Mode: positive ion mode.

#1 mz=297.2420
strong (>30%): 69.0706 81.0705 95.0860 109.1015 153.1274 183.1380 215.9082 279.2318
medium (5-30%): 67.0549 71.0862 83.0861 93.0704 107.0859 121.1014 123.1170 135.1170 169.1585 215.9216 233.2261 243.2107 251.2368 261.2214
Ion formula C18H33O3+; adduct and structure open. (p = 1.00). RT 10.6 min.
Fragment ions: 279.2318 C18H31O2+ (loss of H2O); 261.2214 C18H29O+ (loss of 2 H2O); 251.2368 C17H31O+ (loss of CH2O2); 243.2107 C18H27+ (loss of 3 H2O); 233.2261 C17H29+ (loss of CH2O2 + H2O); 183.1380 C11H19O2+ (loss of C7H14O); 169.1585 C11H21O+ (loss of C7H12O2); 153.1274 C10H17O+ (loss of C8H16O2); 135.1170 C10H15+ (loss of C8H18O3); 123.1170 C9H15+ (loss of C9H18O3); 121.1014 C9H13+ (loss of C9H20O3); 109.1015 C8H13+ (loss of C10H20O3); 107.0859 C8H11+ (loss of C10H22O3); 95.0860 C7H11+; 93.0704 C7H9+; 83.0861 C6H11+; 81.0705 C6H9+; 71.0862 C5H11+; 69.0706 C5H9+; 67.0549 C5H7+

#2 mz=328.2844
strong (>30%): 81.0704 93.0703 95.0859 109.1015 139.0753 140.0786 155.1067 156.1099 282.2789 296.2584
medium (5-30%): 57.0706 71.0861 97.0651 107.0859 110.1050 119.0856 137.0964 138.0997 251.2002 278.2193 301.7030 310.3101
Ion formula C19H38NO3+; adduct and structure open. (p = 1.00). RT 10.6 min.
Fragment ions: 296.2584 C18H34NO2+ (loss of CH4O); 282.2789 C18H36NO+ (loss of CH2O2); 251.2002 C16H27O2+ (loss of C3H11NO); 155.1067 C9H15O2+ (loss of C10H23NO); 139.0753 C8H11O2+ (loss of C11H27NO); 137.0964 C9H13O+ (loss of C10H25NO2); 119.0856 C9H11+; 109.1015 C8H13+; 107.0859 C8H11+; 97.0651 C6H9O+; 95.0859 C7H11+; 93.0703 C7H9+; 81.0704 C6H9+; 71.0861 C5H11+; 57.0706 C4H9+

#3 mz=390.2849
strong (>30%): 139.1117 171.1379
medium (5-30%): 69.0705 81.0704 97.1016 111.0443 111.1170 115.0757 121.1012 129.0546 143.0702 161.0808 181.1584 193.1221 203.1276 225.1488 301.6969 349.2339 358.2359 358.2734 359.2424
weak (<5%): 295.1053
Ion C20H40NO6+, likely [M+NH4]+ of C20H36O6; structure open. (p = 0.91). RT 10.6 min.
Fragment ions: 359.2424 C19H35O6+ (loss of CH5N); 203.1276 C10H19O4+ (loss of C10H21NO2); 193.1221 C12H17O2+ (loss of C8H23NO4); 181.1584 C12H21O+; 171.1379 C10H19O2+; 161.0808 C7H13O4+; 143.0702 C7H11O3+; 139.1117 C9H15O+; 129.0546 C6H9O3+; 121.1012 C9H13+; 115.0757 C6H11O2+; 111.1170 C8H15+; 111.0443 C6H7O2+; 97.1016 C7H13+; 81.0704 C6H9+; 69.0705 C5H9+

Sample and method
Study organism: Synechococcus and Environmental
MS platform: Q-Exactive HF
Preparation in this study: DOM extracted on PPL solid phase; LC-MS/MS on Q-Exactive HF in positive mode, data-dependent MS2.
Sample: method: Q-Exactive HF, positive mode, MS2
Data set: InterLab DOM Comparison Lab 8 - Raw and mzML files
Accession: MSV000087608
